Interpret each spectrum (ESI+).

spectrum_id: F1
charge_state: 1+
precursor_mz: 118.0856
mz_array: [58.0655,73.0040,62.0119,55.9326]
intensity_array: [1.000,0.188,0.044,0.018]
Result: The ion is C5H12NO2+. Confidence 0.99. Observed at 0.6 min.
Assigned peaks: 58.0655 C3H8N+ (C2H4O2 lost)

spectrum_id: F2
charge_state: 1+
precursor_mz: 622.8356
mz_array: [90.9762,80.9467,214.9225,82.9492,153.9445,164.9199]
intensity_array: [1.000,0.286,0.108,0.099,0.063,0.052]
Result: Unassigned. Observed at 0.3 min.

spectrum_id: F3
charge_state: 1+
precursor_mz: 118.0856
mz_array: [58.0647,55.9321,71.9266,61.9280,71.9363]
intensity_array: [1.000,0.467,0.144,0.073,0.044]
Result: The ion is C5H12NO2+. Class: Carboxylic acids and derivatives. Confidence 0.97. Observed at 0.0 min.
Assigned peaks: 58.0647 C3H8N+ (C2H4O2 lost)

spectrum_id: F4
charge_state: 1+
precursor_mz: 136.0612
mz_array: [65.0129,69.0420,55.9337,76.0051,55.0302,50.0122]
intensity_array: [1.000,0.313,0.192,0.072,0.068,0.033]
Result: The ion is C5H6N5+. Confidence 1.00. Observed at 0.4 min.
Assigned peaks: 55.0302 C2H3N2+ (C3H3N3 lost) | 65.0129 C3HN2+ (C2H5N3 lost)

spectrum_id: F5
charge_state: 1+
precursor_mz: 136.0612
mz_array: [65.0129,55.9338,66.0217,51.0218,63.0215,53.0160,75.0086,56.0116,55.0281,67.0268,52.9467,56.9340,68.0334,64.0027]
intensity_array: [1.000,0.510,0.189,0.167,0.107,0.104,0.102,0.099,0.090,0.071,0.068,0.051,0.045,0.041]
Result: The ion is C5H6N5+. Confidence 1.00. Observed at 0.5 min.
Assigned peaks: 55.0281 C2H3N2+ (C3H3N3 lost) | 65.0129 C3HN2+ (C2H5N3 lost)

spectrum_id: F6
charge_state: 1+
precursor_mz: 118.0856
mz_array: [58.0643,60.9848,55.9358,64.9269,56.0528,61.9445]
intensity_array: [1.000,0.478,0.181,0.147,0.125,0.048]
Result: The ion is C5H12NO2+. Class: Carboxylic acids and derivatives. Confidence 0.97. Observed at 0.5 min.
Assigned peaks: 58.0643 C3H8N+ (C2H4O2 lost)

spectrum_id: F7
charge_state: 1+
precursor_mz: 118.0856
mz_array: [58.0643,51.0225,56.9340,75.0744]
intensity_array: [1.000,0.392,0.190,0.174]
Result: The ion is C5H12NO2+. Confidence 0.99. Observed at 0.9 min.
Assigned peaks: 51.0225 C4H3+ (CH9NO2 lost) | 58.0643 C3H8N+ (C2H4O2 lost)

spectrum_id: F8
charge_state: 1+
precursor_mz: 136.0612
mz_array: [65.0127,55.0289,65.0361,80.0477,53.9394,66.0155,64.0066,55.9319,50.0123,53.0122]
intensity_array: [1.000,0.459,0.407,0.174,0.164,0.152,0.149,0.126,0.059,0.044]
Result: The ion is C5H6N5+. Confidence 1.00. Observed at 0.3 min.
Assigned peaks: 53.0122 C2HN2+ (C3H5N3 lost) | 55.0289 C2H3N2+ (C3H3N3 lost) | 65.0127 C3HN2+ (C2H5N3 lost)

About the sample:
Source: Antarctic bacteria
Instrument: Agilent QTOF
Run details: treatment: lipopolysaccharide (LPS); medium: ISP4
Title: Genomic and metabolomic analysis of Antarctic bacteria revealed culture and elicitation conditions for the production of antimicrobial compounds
Keywords: Metabolome, Antarctic, Bacteria
